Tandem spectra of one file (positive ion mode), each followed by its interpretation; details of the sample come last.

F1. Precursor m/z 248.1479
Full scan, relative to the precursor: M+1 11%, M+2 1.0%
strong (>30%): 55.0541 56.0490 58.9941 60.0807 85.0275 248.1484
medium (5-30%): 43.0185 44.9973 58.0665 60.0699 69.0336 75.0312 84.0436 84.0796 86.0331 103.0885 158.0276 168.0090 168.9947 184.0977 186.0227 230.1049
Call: Level 3: CAR 4:0;O | C11H21NO5 | [M+H]+. Observed at 2.2 min. Energy setting: 20.
Peaks: m/z 43.0185 C2H3O+; m/z 44.9973 CHO2+; m/z 55.0541 C4H7+ (loss of C7H15NO5); m/z 56.0490 C3H6N+ (loss of C8H16O5); m/z 60.0807 C3H10N+ (loss of C8H12O5); m/z 69.0336 C4H5O+ (loss of C7H17NO4); m/z 84.0436 C4H6NO+ (loss of C7H16O4); m/z 84.0796 C5H10N+ (loss of C6H12O5); m/z 85.0275 C4H5O2+ (loss of C7H17NO3); m/z 248.1484 C11H22NO5+ (precursor)

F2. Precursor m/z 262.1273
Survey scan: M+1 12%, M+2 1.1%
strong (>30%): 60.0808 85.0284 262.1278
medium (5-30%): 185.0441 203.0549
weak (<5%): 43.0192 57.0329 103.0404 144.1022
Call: [M+H]+ of CAR 4:1;O2, C11H19NO6 (rule-based lipid annotation). Observed at 2.3 min. Energy setting: 20.
Peaks: m/z 57.0329 C3H5O+; m/z 60.0808 C3H10N+; m/z 85.0284 C4H5O2+ (loss of C7H15NO4); m/z 144.1022 C7H14NO2+ (loss of C4H6O4); m/z 185.0441 C8H9O5+ (loss of C3H11NO); m/z 203.0549 C8H11O6+ (loss of C3H9N); m/z 262.1278 C11H20NO6+ (precursor)

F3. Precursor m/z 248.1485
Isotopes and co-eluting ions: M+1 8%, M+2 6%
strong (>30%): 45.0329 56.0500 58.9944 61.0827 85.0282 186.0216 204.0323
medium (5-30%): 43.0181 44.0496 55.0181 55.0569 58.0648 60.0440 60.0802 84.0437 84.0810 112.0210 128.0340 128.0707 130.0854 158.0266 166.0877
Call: [M+H]+ of CAR 4:0;O, C11H21NO5 (rule-based lipid annotation). The places of the oxygens and of any double bond are not determined. Observed at 2.2 min. Energy setting: 20.
Peaks: m/z 43.0181 C2H3O+; m/z 44.0496 C2H6N+; m/z 45.0329 C2H5O+; m/z 55.0181 C3H3O+ (loss of C8H19NO4); m/z 56.0500 C3H6N+ (loss of C8H16O5); m/z 58.0648 C3H8N+ (loss of C8H14O5); m/z 60.0440 C2H6NO+ (loss of C9H16O4); m/z 60.0802 C3H10N+ (loss of C8H12O5); m/z 84.0437 C4H6NO+ (loss of C7H16O4); m/z 84.0810 C5H10N+ (loss of C6H12O5); m/z 85.0282 C4H5O2+ (loss of C7H17NO3); m/z 128.0340 C5H6NO3+ (loss of C6H16O2); m/z 128.0707 C6H10NO2+ (loss of C5H12O3); m/z 130.0854 C6H12NO2+ (loss of C5H10O3)

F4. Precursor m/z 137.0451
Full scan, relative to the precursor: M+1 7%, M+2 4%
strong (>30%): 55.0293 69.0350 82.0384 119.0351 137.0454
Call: C5H5N4O+; most likely C5H4N4O as [M+H]+. No structure assigned. Observed at 2.3 min. Energy setting: 20.
Possible structures for C5H4N4O [M+H]+ (probability): Hypoxanthine, Oc1ncnc2nc[nH]c12: 0.32; Allopurinol, Oc1ncnc2n[nH]cc12: 0.13; 3H-pyrazolo[4,3-d]pyrimidin-7-ol, Oc1ncnc2c1N=NC2: 0.05; something else: 0.50
Peaks: m/z 55.0293 C2H3N2+ (loss of C3H2N2O); m/z 119.0351 C5H3N4+ (loss of H2O); m/z 137.0454 C5H5N4O+ (precursor)

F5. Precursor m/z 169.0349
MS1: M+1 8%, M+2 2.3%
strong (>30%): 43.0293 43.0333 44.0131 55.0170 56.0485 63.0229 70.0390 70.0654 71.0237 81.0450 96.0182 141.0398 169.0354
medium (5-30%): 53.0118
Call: Best structure, with high confidence: Uric acid, O=c1[nH]c(=O)c2[nH]c(O)nc2[nH]1 (C5H4N4O3, [M+H]+). Observed at 2.4 min. Energy setting: 20.
Possible structures for C5H4N4O3 [M+H]+ (probability): Uric acid, O=c1[nH]c(=O)c2[nH]c(O)nc2[nH]1: 0.92; something else: 0.08
Peaks: m/z 44.0131 CH2NO+ (loss of C4H3N3O2); m/z 55.0170 C3H3O+ (loss of C2H2N4O2); m/z 71.0237 C2H3N2O+ (loss of C3H2N2O2); m/z 81.0450 C4H5N2+ (loss of CN2O3); m/z 96.0182 C3H2N3O+ (loss of C2H3NO2); m/z 141.0398 C4H5N4O2+ (loss of CO); m/z 169.0354 C5H5N4O3+ (precursor)

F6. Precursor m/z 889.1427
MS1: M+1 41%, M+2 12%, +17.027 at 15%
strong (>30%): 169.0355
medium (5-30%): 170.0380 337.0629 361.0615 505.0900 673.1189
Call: No confident match or formula. Observed at 2.3 min. Energy setting: 20.

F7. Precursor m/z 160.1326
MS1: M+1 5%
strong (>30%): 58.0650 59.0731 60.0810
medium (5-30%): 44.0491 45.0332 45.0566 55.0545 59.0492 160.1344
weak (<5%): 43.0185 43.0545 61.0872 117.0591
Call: The ion is C8H18NO2+. Observed at 2.2 min. Energy setting: 20.
Peaks: m/z 44.0491 C2H6N+ (loss of C6H12O2); m/z 45.0332 C2H5O+ (loss of C6H13NO); m/z 55.0545 C4H7+ (loss of C4H11NO2); m/z 58.0650 C3H8N+ (loss of C5H10O2); m/z 59.0492 C3H7O+ (loss of C5H11NO); m/z 60.0810 C3H10N+ (loss of C5H8O2); m/z 160.1344 C8H18NO2+ (precursor)

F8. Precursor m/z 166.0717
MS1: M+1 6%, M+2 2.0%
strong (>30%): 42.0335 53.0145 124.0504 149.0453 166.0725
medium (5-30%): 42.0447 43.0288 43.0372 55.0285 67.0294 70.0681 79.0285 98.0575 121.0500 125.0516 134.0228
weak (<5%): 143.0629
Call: The ion is C6H8N5O+. Observed at 2.3 min. Energy setting: 20.
Peaks: m/z 42.0335 C2H4N+ (loss of C4H4N4O); m/z 55.0285 C2H3N2+ (loss of C4H5N3O); m/z 67.0294 C3H3N2+ (loss of C3H5N3O); m/z 79.0285 C4H3N2+ (loss of C2H5N3O); m/z 121.0500 C5H5N4+ (loss of CH3NO); m/z 124.0504 C5H6N3O+ (loss of CH2N2); m/z 149.0453 C6H5N4O+ (loss of NH3); m/z 166.0725 C6H8N5O+ (precursor)

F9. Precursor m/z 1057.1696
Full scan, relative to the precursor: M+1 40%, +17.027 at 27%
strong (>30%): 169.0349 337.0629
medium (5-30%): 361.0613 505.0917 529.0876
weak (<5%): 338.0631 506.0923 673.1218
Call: No confident match or formula. Observed at 2.2 min. Energy setting: 20.

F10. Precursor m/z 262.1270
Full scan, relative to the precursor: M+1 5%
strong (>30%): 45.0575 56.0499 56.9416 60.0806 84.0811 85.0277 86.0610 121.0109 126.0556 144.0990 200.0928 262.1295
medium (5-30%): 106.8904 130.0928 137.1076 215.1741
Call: [M+H]+ of CAR 4:1;O2, C11H19NO6 (rule-based lipid annotation). Observed at 2.5 min. Energy setting: 20.
Peaks: m/z 56.0499 C3H6N+; m/z 60.0806 C3H10N+; m/z 84.0811 C5H10N+ (loss of C6H10O6); m/z 85.0277 C4H5O2+ (loss of C7H15NO4); m/z 262.1295 C11H20NO6+ (precursor)

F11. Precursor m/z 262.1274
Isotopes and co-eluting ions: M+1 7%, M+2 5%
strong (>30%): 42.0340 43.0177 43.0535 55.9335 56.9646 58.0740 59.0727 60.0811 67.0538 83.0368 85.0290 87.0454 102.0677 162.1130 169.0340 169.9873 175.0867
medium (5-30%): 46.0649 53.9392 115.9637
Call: Lipid: CAR 4:1;O2 (C11H19NO6, [M+H]+). Observed at 2.5 min. Energy setting: 20.
Peaks: m/z 42.0340 C2H4N+; m/z 43.0177 C2H3O+; m/z 43.0535 C3H7+; m/z 46.0649 C2H8N+; m/z 60.0811 C3H10N+; m/z 67.0538 C5H7+ (loss of C6H13NO6); m/z 85.0290 C4H5O2+ (loss of C7H15NO4)

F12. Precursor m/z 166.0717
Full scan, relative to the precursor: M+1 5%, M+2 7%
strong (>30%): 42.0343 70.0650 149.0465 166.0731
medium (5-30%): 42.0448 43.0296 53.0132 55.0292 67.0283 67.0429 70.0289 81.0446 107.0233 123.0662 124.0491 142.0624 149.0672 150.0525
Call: C6H8N5O+; most likely C6H7N5O as [M+H]+. No structure assigned. Observed at 2.2 min. Energy setting: 20.
Possible structures for C6H7N5O [M+H]+ (probability): 7-MeG, Cn1cnc2nc(N)nc(O)c21: 0.21; 9-Methylguanine, Cn1cnc2c(O)nc(N)nc21: 0.14; something else: 0.65
Peaks: m/z 42.0343 C2H4N+ (loss of C4H4N4O); m/z 53.0132 C2HN2+ (loss of C4H7N3O); m/z 55.0292 C2H3N2+ (loss of C4H5N3O); m/z 67.0283 C3H3N2+ (loss of C3H5N3O); m/z 70.0289 C3H4NO+ (loss of C3H4N4); m/z 70.0650 C4H8N+ (loss of C2N4O); m/z 81.0446 C4H5N2+ (loss of C2H3N3O); m/z 107.0233 C5H3N2O+ (loss of CH5N3); m/z 123.0662 C5H7N4+ (loss of HNCO); m/z 124.0491 C5H6N3O+ (loss of CH2N2); m/z 166.0731 C6H8N5O+ (precursor)

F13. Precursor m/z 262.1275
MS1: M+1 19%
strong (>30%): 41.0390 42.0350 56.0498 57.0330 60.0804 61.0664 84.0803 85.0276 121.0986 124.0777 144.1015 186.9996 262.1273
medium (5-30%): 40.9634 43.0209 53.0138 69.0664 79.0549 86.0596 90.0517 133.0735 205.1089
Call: [M+H]+ of CAR 4:1;O2, C11H19NO6 (rule-based lipid annotation). Observed at 2.4 min. Energy setting: 20.
Peaks: m/z 41.0390 C3H5+; m/z 56.0498 C3H6N+; m/z 57.0330 C3H5O+; m/z 60.0804 C3H10N+; m/z 79.0549 C6H7+ (loss of C5H13NO6); m/z 84.0803 C5H10N+ (loss of C6H10O6); m/z 85.0276 C4H5O2+ (loss of C7H15NO4); m/z 86.0596 C4H8NO+ (loss of C7H12O5); m/z 144.1015 C7H14NO2+ (loss of C4H6O4); m/z 262.1273 C11H20NO6+ (precursor)

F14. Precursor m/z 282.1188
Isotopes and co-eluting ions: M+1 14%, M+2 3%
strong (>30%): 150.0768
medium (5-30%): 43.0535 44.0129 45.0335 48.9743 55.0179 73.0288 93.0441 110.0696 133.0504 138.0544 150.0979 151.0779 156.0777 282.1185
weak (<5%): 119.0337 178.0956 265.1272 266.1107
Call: The ion is C11H16N5O4+. Observed at 2.3 min. Energy setting: 20.
Peaks: m/z 43.0535 C3H7+; m/z 44.0129 CH2NO+; m/z 45.0335 C2H5O+; m/z 55.0179 C3H3O+; m/z 73.0288 C3H5O2+; m/z 93.0441 C5H5N2+ (loss of C6H11N3O4); m/z 133.0504 C6H5N4+ (loss of C5H11NO4); m/z 138.0544 C7H8NO2+ (loss of C4H8N4O2); m/z 150.0768 C6H8N5+ (loss of C5H8O4); m/z 282.1185 C11H16N5O4+ (precursor)

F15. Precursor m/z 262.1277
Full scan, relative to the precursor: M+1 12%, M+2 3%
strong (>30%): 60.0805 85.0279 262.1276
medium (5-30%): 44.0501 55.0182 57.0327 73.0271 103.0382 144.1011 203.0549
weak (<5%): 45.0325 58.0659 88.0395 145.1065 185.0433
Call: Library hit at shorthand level: CAR 4:1;O2 | C11H19NO6 | [M+H]+. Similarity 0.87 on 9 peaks. Observed at 2.3 min. Energy setting: 20.
Peaks: m/z 57.0327 C3H5O+; m/z 60.0805 C3H10N+; m/z 73.0271 C3H5O2+ (loss of C8H15NO4); m/z 85.0279 C4H5O2+ (loss of C7H15NO4); m/z 103.0382 C4H7O3+ (loss of C7H13NO3); m/z 144.1011 C7H14NO2+ (loss of C4H6O4); m/z 185.0433 C8H9O5+ (loss of C3H11NO); m/z 203.0549 C8H11O6+ (loss of C3H9N); m/z 262.1276 C11H20NO6+ (precursor)

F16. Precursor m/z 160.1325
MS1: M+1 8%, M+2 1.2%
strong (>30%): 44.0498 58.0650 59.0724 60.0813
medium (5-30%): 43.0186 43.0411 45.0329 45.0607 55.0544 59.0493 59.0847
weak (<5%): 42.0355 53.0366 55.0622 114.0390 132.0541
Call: The ion is C8H18NO2+. Observed at 2.3 min. Energy setting: 20.
Peaks: m/z 43.0186 C2H3O+ (loss of C6H15NO); m/z 44.0498 C2H6N+ (loss of C6H12O2); m/z 45.0329 C2H5O+ (loss of C6H13NO); m/z 55.0544 C4H7+ (loss of C4H11NO2); m/z 58.0650 C3H8N+ (loss of C5H10O2); m/z 59.0493 C3H7O+ (loss of C5H11NO); m/z 59.0847 C4H11+ (loss of C4H7NO2); m/z 60.0813 C3H10N+ (loss of C5H8O2)

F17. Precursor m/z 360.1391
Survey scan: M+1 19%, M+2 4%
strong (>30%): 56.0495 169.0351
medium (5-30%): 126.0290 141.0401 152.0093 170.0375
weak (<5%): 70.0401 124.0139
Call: No annotation. Observed at 2.4 min. Energy setting: 20.

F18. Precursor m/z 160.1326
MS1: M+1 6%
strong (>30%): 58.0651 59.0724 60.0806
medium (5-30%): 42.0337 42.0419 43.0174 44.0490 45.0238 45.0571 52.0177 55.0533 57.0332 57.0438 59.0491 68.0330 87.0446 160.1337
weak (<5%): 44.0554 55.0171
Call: The ion is C8H18NO2+. Class: Carboxylic acids and derivatives. Observed at 2.2 min. Energy setting: 20.
Peaks: m/z 42.0337 C2H4N+ (loss of C6H14O2); m/z 43.0174 C2H3O+ (loss of C6H15NO); m/z 44.0490 C2H6N+ (loss of C6H12O2); m/z 52.0177 C3H2N+ (loss of C5H16O2); m/z 55.0171 C3H3O+ (loss of C5H15NO); m/z 55.0533 C4H7+ (loss of C4H11NO2); m/z 57.0332 C3H5O+ (loss of C5H13NO); m/z 58.0651 C3H8N+ (loss of C5H10O2); m/z 59.0491 C3H7O+ (loss of C5H11NO); m/z 60.0806 C3H10N+ (loss of C5H8O2); m/z 87.0446 C4H7O2+ (loss of C4H11N); m/z 160.1337 C8H18NO2+ (precursor)

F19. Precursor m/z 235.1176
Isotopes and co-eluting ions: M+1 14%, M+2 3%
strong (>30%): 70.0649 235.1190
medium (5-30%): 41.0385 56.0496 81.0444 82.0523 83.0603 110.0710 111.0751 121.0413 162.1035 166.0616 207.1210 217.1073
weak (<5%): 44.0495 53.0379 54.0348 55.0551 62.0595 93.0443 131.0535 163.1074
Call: [M+H]+ of C11H14N4O2. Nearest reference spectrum Cyclo(his-pro), [nH]1cncc1CC1NC(=O)C2CCCN2C1=O; the fit is partial, so an isomer is as likely. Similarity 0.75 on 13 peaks. Observed at 2.5 min. Energy setting: 20.
Peaks: m/z 56.0496 C3H6N+ (loss of C8H9N3O2); m/z 70.0649 C4H8N+ (loss of C7H7N3O2); m/z 81.0444 C4H5N2+ (loss of C7H10N2O2); m/z 83.0603 C4H7N2+ (loss of C7H8N2O2); m/z 93.0443 C5H5N2+ (loss of C6H10N2O2); m/z 110.0710 C5H8N3+ (loss of C6H7NO2); m/z 217.1073 C11H13N4O+ (loss of H2O); m/z 235.1190 C11H15N4O2+ (precursor)

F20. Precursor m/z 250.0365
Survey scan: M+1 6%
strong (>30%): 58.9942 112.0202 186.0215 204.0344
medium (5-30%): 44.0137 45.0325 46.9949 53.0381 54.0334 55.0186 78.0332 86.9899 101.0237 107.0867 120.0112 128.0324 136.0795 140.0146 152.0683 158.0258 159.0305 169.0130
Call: C8H12NO6S+; most likely C8H11NO6S as [M+H]+. No structure assigned. Class: Carboxylic acids and derivatives. Observed at 2.5 min. Energy setting: 20.
Possible structures for C8H11NO6S [M+H]+ (probability): 2-(2-carboxyethyl)-1,3-thiazolidine-2,4-dicarboxylic acid, O=C(O)CCC1(C(=O)O)NC(C(=O)O)CS1: 0.30; O=C(O)CCC(=NC(CS)C(=O)O)C(=O)O (in silico): 0.06; something else: 0.64
Peaks: m/z 44.0137 CH2NO+; m/z 45.0325 C2H5O+; m/z 46.9949 CH3S+; m/z 53.0381 C4H5+ (loss of C4H7NO6S); m/z 54.0334 C3H4N+ (loss of C5H8O6S); m/z 55.0186 C3H3O+ (loss of C5H9NO5S); m/z 58.9942 C2H3S+ (loss of C6H9NO6); m/z 78.0332 C5H4N+ (loss of C3H8O6S); m/z 86.9899 C3H3OS+ (loss of C5H9NO5); m/z 101.0237 C4H5O3+ (loss of C4H7NO3S); m/z 112.0202 C5H6NS+ (loss of C3H6O6); m/z 120.0112 C3H6NO2S+ (loss of C5H6O4); m/z 158.0258 C6H8NO2S+ (loss of C2H4O4); m/z 169.0130 C7H5O5+ (loss of CH7NOS); m/z 186.0215 C7H8NO3S+ (loss of CH2O2 + H2O)

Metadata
Species: Homo sapiens
Mass spectrometer: Bruker TIMS tof MS
Material: urine
Extract: FASP residue (concentrate)
Sample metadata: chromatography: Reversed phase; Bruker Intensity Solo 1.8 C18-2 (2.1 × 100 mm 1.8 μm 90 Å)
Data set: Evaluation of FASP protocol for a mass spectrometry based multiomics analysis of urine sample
